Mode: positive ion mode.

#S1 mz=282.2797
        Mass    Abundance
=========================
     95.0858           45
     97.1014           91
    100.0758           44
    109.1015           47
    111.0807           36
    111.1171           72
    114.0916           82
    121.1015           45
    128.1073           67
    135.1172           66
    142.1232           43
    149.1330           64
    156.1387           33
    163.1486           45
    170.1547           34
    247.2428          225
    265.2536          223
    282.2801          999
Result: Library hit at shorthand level: FA 18:1 amide | C18H35NO | [M+H]+. RT = 1612 s.
Peak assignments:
- 282.2801 precursor
- 265.2536 C18H33O+ (loss of NH3)
- 247.2428 C18H31+ (loss of H2O + NH3)
- 170.1547 C10H20NO+ (loss of C8H16)
- 156.1387 C9H18NO+ (loss of C9H18)
- 149.1330 C11H17+ (loss of C7H19NO)
- 142.1232 C8H16NO+ (loss of C10H20)
- 135.1172 C10H15+ (loss of C8H21NO)
- 128.1073 C7H14NO+ (loss of C11H22)
- 121.1015 C9H13+ (loss of C9H23NO)
- 114.0916 C6H12NO+ (loss of C12H24)
- 111.1171 C8H15+ (loss of C10H21NO)
- 111.0807 C7H11O+ (loss of C11H25N)
- 109.1015 C8H13+ (loss of C10H23NO)
- 100.0758 C5H10NO+ (loss of C13H26)
- 97.1014 C7H13+ (loss of C11H23NO)
- 95.0858 C7H11+ (loss of C11H25NO)

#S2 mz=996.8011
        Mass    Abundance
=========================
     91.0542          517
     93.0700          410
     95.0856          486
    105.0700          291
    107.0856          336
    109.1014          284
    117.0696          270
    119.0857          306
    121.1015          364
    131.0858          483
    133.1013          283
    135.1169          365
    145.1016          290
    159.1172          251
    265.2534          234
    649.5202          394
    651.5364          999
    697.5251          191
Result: Lipid: TG 62:12 (C65H102O6, [M+NH4]+). RT = 1616 s.
Peak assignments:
- 651.5364 C43H71O4+
- 649.5202 C43H69O4+
- 265.2534 C18H33O+
- 159.1172 C12H15+
- 145.1016 C11H13+
- 135.1169 C10H15+
- 133.1013 C10H13+
- 131.0858 C10H11+
- 121.1015 C9H13+
- 119.0857 C9H11+
- 117.0696 C9H9+
- 109.1014 C8H13+
- 107.0856 C8H11+
- 105.0700 C8H9+
- 95.0856 C7H11+
- 93.0700 C7H9+
- 91.0542 C7H7+

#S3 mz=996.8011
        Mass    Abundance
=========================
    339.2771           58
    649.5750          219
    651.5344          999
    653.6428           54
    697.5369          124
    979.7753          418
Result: Ion C65H106NO6+, likely [M+NH4]+ of C65H102O6; structure open. Confidence 1.00. RT = 1616 s.
Peak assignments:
- 979.7753 C65H103O6+ (loss of NH3)
- 651.5344 C43H71O4+

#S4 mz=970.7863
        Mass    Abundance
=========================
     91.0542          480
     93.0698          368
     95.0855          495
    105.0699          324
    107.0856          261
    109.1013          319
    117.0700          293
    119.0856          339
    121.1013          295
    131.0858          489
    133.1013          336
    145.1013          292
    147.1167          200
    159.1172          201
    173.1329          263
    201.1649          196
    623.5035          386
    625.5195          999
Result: Lipid: TG 60:11 (C63H100O6, [M+NH4]+). Sum composition; the individual chains are not resolved. RT = 1617 s.
Peak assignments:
- 625.5195 C41H69O4+
- 623.5035 C41H67O4+
- 201.1649 C15H21+
- 173.1329 C13H17+
- 159.1172 C12H15+
- 147.1167 C11H15+
- 145.1013 C11H13+
- 133.1013 C10H13+
- 131.0858 C10H11+
- 121.1013 C9H13+
- 119.0856 C9H11+
- 117.0700 C9H9+
- 109.1013 C8H13+
- 107.0856 C8H11+
- 105.0699 C8H9+
- 95.0855 C7H11+
- 93.0698 C7H9+
- 91.0542 C7H7+

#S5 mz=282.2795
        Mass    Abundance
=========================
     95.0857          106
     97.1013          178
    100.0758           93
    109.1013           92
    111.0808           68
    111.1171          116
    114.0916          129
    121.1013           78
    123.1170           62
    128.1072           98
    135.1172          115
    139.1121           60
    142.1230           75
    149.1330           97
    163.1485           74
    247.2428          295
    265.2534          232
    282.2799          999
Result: C18H35NO, seen as [M+H]+: FA 18:1 amide. RT = 1623 s.
Peak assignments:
- 282.2799 precursor
- 265.2534 C18H33O+ (loss of NH3)
- 247.2428 C18H31+ (loss of H2O + NH3)
- 149.1330 C11H17+ (loss of C7H19NO)
- 142.1230 C8H16NO+ (loss of C10H20)
- 139.1121 C9H15O+ (loss of C9H21N)
- 135.1172 C10H15+ (loss of C8H21NO)
- 128.1072 C7H14NO+ (loss of C11H22)
- 123.1170 C9H15+ (loss of C9H21NO)
- 121.1013 C9H13+ (loss of C9H23NO)
- 114.0916 C6H12NO+ (loss of C12H24)
- 111.1171 C8H15+ (loss of C10H21NO)
- 111.0808 C7H11O+ (loss of C11H25N)
- 109.1013 C8H13+ (loss of C10H23NO)
- 100.0758 C5H10NO+ (loss of C13H26)
- 97.1013 C7H13+ (loss of C11H23NO)
- 95.0857 C7H11+ (loss of C11H25NO)

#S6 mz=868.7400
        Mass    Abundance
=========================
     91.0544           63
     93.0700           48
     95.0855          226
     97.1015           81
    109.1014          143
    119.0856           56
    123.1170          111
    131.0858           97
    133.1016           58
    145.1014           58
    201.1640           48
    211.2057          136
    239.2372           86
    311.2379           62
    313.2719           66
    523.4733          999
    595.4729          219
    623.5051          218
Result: triacylglycerol; TG 52:6; C55H94O6; [M+NH4]+. RT = 1624 s.
Peak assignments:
- 623.5051 C41H67O4+
- 595.4729 C39H63O4+
- 523.4733 C33H63O4+
- 311.2379 C22H31O+
- 239.2372 C16H31O+
- 211.2057 C14H27O+
- 201.1640 C15H21+
- 145.1014 C11H13+
- 133.1016 C10H13+
- 131.0858 C10H11+
- 123.1170 C9H15+
- 119.0856 C9H11+
- 109.1014 C8H13+
- 97.1015 C7H13+
- 95.0855 C7H11+
- 93.0700 C7H9+
- 91.0544 C7H7+

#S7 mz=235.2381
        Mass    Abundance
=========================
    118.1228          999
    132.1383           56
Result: Ion formula C12H31N2O2+; adduct and structure open. Confidence 0.97. RT = 1626 s.
Peak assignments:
- 132.1383 C7H18NO+ (loss of C5H13NO)
- 118.1228 C6H16NO+ (loss of C6H15NO)

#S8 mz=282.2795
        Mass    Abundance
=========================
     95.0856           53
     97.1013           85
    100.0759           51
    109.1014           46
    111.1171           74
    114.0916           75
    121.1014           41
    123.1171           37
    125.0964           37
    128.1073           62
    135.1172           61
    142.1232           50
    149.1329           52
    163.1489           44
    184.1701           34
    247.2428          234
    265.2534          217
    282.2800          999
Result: FA 18:1 amide, C18H35NO, [M+H]+ (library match). RT = 1633 s.
Peak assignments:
- 282.2800 precursor
- 265.2534 C18H33O+ (loss of NH3)
- 247.2428 C18H31+ (loss of H2O + NH3)
- 184.1701 C11H22NO+ (loss of C7H14)
- 149.1329 C11H17+ (loss of C7H19NO)
- 142.1232 C8H16NO+ (loss of C10H20)
- 135.1172 C10H15+ (loss of C8H21NO)
- 128.1073 C7H14NO+ (loss of C11H22)
- 125.0964 C8H13O+ (loss of C10H23N)
- 123.1171 C9H15+ (loss of C9H21NO)
- 121.1014 C9H13+ (loss of C9H23NO)
- 114.0916 C6H12NO+ (loss of C12H24)
- 111.1171 C8H15+ (loss of C10H21NO)
- 109.1014 C8H13+ (loss of C10H23NO)
- 100.0759 C5H10NO+ (loss of C13H26)
- 97.1013 C7H13+ (loss of C11H23NO)
- 95.0856 C7H11+ (loss of C11H25NO)

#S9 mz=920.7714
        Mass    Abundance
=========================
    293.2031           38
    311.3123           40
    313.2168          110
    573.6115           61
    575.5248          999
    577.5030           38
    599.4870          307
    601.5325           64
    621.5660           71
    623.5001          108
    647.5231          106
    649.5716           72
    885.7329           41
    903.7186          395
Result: Ion C59H102NO6+, likely [M+NH4]+ of C59H98O6; structure open. Likely class: Glycerolipids. Confidence 1.00. RT = 1634 s.
Peak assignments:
- 885.7329 C59H97O5+ (loss of H2O + NH3)
- 647.5231 C40H71O6+
- 575.5248 C34H71O6+
- 313.2168 C21H29O2+

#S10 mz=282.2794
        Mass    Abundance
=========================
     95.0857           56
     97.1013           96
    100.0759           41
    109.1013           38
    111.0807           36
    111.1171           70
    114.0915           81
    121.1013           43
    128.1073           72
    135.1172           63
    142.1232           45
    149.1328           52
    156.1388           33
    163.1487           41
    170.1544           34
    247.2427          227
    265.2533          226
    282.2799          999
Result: Lipid FA 18:1 amide (C18H35NO, [M+H]+), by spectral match. RT = 1643 s.
Peak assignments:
- 282.2799 precursor
- 265.2533 C18H33O+ (loss of NH3)
- 247.2427 C18H31+ (loss of H2O + NH3)
- 170.1544 C10H20NO+ (loss of C8H16)
- 156.1388 C9H18NO+ (loss of C9H18)
- 149.1328 C11H17+ (loss of C7H19NO)
- 142.1232 C8H16NO+ (loss of C10H20)
- 135.1172 C10H15+ (loss of C8H21NO)
- 128.1073 C7H14NO+ (loss of C11H22)
- 121.1013 C9H13+ (loss of C9H23NO)
- 114.0915 C6H12NO+ (loss of C12H24)
- 111.1171 C8H15+ (loss of C10H21NO)
- 111.0807 C7H11O+ (loss of C11H25N)
- 109.1013 C8H13+ (loss of C10H23NO)
- 100.0759 C5H10NO+ (loss of C13H26)
- 97.1013 C7H13+ (loss of C11H23NO)
- 95.0857 C7H11+ (loss of C11H25NO)

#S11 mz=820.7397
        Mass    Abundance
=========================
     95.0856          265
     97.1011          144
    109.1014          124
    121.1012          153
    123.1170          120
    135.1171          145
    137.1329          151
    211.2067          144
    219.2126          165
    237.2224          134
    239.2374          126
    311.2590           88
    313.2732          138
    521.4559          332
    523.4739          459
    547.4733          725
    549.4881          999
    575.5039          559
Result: Level 3: TG 48:2 | C51H94O6 | [M+NH4]+. RT = 1647 s.
Peak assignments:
- 575.5039 C37H67O4+
- 549.4881 C35H65O4+
- 547.4733 C35H63O4+
- 523.4739 C33H63O4+
- 521.4559 C33H61O4+
- 313.2732 C19H37O3+
- 311.2590 C19H35O3+
- 239.2374 C16H31O+
- 237.2224 C16H29O+
- 211.2067 C14H27O+
- 137.1329 C10H17+
- 135.1171 C10H15+
- 123.1170 C9H15+
- 121.1012 C9H13+
- 109.1014 C8H13+
- 97.1011 C7H13+
- 95.0856 C7H11+

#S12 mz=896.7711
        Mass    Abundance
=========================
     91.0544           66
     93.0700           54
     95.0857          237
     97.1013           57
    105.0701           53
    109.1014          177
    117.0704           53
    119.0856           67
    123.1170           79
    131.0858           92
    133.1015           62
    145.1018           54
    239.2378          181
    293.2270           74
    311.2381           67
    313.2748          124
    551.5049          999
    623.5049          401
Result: Level 3: TG 54:6 | C57H98O6 | [M+NH4]+. RT = 1654 s.
Peak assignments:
- 623.5049 C41H67O4+
- 551.5049 C35H67O4+
- 313.2748 C19H37O3+
- 311.2381 C22H31O+
- 293.2270 C22H29+
- 239.2378 C16H31O+
- 145.1018 C11H13+
- 133.1015 C10H13+
- 131.0858 C10H11+
- 123.1170 C9H15+
- 119.0856 C9H11+
- 117.0704 C9H9+
- 109.1014 C8H13+
- 105.0701 C8H9+
- 97.1013 C7H13+
- 95.0857 C7H11+
- 93.0700 C7H9+
- 91.0544 C7H7+

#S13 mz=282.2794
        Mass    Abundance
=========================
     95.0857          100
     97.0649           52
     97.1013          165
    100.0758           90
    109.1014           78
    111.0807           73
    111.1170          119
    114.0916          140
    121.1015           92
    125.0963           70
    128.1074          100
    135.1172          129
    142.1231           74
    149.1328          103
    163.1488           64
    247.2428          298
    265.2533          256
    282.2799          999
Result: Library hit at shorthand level: FA 18:1 amide | C18H35NO | [M+H]+. The chain is known only by its carbons and double bonds. RT = 1654 s.
Peak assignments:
- 282.2799 precursor
- 265.2533 C18H33O+ (loss of NH3)
- 247.2428 C18H31+ (loss of H2O + NH3)
- 149.1328 C11H17+ (loss of C7H19NO)
- 142.1231 C8H16NO+ (loss of C10H20)
- 135.1172 C10H15+ (loss of C8H21NO)
- 128.1074 C7H14NO+ (loss of C11H22)
- 125.0963 C8H13O+ (loss of C10H23N)
- 121.1015 C9H13+ (loss of C9H23NO)
- 114.0916 C6H12NO+ (loss of C12H24)
- 111.1170 C8H15+ (loss of C10H21NO)
- 111.0807 C7H11O+ (loss of C11H25N)
- 109.1014 C8H13+ (loss of C10H23NO)
- 100.0758 C5H10NO+ (loss of C13H26)
- 97.1013 C7H13+ (loss of C11H23NO)
- 97.0649 C6H9O+ (loss of C12H27N)
- 95.0857 C7H11+ (loss of C11H25NO)

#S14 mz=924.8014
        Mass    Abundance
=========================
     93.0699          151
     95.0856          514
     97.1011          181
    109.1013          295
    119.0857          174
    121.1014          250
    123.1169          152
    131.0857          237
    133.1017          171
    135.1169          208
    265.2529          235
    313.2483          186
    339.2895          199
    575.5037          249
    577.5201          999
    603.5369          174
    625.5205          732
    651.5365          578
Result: triacylglycerol; TG 56:6; C59H102O6; [M+NH4]+. RT = 1662 s.
Peak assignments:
- 651.5365 C43H71O4+
- 625.5205 C41H69O4+
- 603.5369 C39H71O4+
- 577.5201 C37H69O4+
- 575.5037 C37H67O4+
- 339.2895 C21H39O3+
- 265.2529 C18H33O+
- 135.1169 C10H15+
- 133.1017 C10H13+
- 131.0857 C10H11+
- 123.1169 C9H15+
- 121.1014 C9H13+
- 119.0857 C9H11+
- 109.1013 C8H13+
- 97.1011 C7H13+
- 95.0856 C7H11+
- 93.0699 C7H9+

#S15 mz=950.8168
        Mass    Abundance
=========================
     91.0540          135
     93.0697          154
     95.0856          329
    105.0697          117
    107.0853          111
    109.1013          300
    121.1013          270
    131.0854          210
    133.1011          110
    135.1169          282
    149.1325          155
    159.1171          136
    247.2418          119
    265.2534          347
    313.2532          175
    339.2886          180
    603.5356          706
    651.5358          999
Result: Lipid: TG 58:7 (C61H104O6, [M+NH4]+). Sum composition; the individual chains are not resolved. RT = 1662 s.
Peak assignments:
- 651.5358 C43H71O4+
- 603.5356 C39H71O4+
- 313.2532 C22H33O+
- 265.2534 C18H33O+
- 247.2418 C18H31+
- 159.1171 C12H15+
- 149.1325 C11H17+
- 135.1169 C10H15+
- 133.1011 C10H13+
- 131.0854 C10H11+
- 121.1013 C9H13+
- 109.1013 C8H13+
- 107.0853 C8H11+
- 105.0697 C8H9+
- 95.0856 C7H11+
- 93.0697 C7H9+
- 91.0540 C7H7+

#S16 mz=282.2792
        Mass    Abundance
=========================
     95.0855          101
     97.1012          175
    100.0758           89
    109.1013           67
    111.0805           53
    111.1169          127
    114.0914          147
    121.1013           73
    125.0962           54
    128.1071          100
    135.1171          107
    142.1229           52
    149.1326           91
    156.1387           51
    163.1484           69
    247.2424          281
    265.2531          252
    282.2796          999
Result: Lipid FA 18:1 amide (C18H35NO, [M+H]+), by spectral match. RT = 1665 s.
Peak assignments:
- 282.2796 precursor
- 265.2531 C18H33O+ (loss of NH3)
- 247.2424 C18H31+ (loss of H2O + NH3)
- 156.1387 C9H18NO+ (loss of C9H18)
- 149.1326 C11H17+ (loss of C7H19NO)
- 142.1229 C8H16NO+ (loss of C10H20)
- 135.1171 C10H15+ (loss of C8H21NO)
- 128.1071 C7H14NO+ (loss of C11H22)
- 125.0962 C8H13O+ (loss of C10H23N)
- 121.1013 C9H13+ (loss of C9H23NO)
- 114.0914 C6H12NO+ (loss of C12H24)
- 111.1169 C8H15+ (loss of C10H21NO)
- 111.0805 C7H11O+ (loss of C11H25N)
- 109.1013 C8H13+ (loss of C10H23NO)
- 100.0758 C5H10NO+ (loss of C13H26)
- 97.1012 C7H13+ (loss of C11H23NO)
- 95.0855 C7H11+ (loss of C11H25NO)

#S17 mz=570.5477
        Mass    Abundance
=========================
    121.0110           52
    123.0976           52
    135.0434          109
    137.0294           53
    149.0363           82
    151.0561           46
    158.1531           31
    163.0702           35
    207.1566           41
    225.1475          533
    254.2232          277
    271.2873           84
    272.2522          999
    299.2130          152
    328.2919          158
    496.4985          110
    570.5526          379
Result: No annotation. RT = 1671 s

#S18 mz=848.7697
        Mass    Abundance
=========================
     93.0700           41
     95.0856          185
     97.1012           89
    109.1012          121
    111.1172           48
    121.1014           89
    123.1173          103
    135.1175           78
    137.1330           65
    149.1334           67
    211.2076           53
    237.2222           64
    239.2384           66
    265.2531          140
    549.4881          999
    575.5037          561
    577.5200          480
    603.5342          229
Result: triacylglycerol; TG 50:2; C53H98O6; [M+NH4]+. Only the total of carbons and double bonds is known. RT = 1672 s.
Peak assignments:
- 603.5342 C39H71O4+
- 577.5200 C37H69O4+
- 575.5037 C37H67O4+
- 549.4881 C35H65O4+
- 265.2531 C18H33O+
- 239.2384 C16H31O+
- 237.2222 C16H29O+
- 149.1334 C11H17+
- 137.1330 C10H17+
- 135.1175 C10H15+
- 123.1173 C9H15+
- 121.1014 C9H13+
- 111.1172 C8H15+
- 109.1012 C8H13+
- 97.1012 C7H13+
- 95.0856 C7H11+
- 93.0700 C7H9+

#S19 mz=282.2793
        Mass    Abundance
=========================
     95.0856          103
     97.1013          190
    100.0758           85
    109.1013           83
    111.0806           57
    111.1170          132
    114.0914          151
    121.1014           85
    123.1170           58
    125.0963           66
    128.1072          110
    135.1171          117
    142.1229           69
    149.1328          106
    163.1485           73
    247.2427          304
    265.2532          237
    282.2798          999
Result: Lipid FA 18:1 amide (C18H35NO, [M+H]+), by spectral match. RT = 1675 s.
Peak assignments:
- 282.2798 precursor
- 265.2532 C18H33O+ (loss of NH3)
- 247.2427 C18H31+ (loss of H2O + NH3)
- 149.1328 C11H17+ (loss of C7H19NO)
- 142.1229 C8H16NO+ (loss of C10H20)
- 135.1171 C10H15+ (loss of C8H21NO)
- 128.1072 C7H14NO+ (loss of C11H22)
- 125.0963 C8H13O+ (loss of C10H23N)
- 123.1170 C9H15+ (loss of C9H21NO)
- 121.1014 C9H13+ (loss of C9H23NO)
- 114.0914 C6H12NO+ (loss of C12H24)
- 111.1170 C8H15+ (loss of C10H21NO)
- 111.0806 C7H11O+ (loss of C11H25N)
- 109.1013 C8H13+ (loss of C10H23NO)
- 100.0758 C5H10NO+ (loss of C13H26)
- 97.1013 C7H13+ (loss of C11H23NO)
- 95.0856 C7H11+ (loss of C11H25NO)

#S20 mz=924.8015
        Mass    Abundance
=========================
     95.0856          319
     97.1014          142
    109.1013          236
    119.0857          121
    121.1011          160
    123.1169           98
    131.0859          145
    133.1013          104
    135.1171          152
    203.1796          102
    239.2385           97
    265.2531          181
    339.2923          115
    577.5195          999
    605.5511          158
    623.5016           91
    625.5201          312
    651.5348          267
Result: Lipid: TG 56:6 (C59H102O6, [M+NH4]+). RT = 1676 s.
Peak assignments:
- 651.5348 C43H71O4+
- 625.5201 C41H69O4+
- 605.5511 C39H73O4+
- 577.5195 C37H69O4+
- 339.2923 C24H37N+•
- 265.2531 C18H33O+
- 239.2385 C16H31O+
- 203.1796 C15H23+
- 135.1171 C10H15+
- 133.1013 C10H13+
- 131.0859 C10H11+
- 123.1169 C9H15+
- 121.1011 C9H13+
- 119.0857 C9H11+
- 109.1013 C8H13+
- 97.1014 C7H13+
- 95.0856 C7H11+

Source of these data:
Organism: Homo sapiens
Instrument: LTQ Orbitrap Velos
Material: cells
Strain: HEK293T-ACE2
Treatment: SARS-CoV-2 infection (USA-WA1/2020)
Study: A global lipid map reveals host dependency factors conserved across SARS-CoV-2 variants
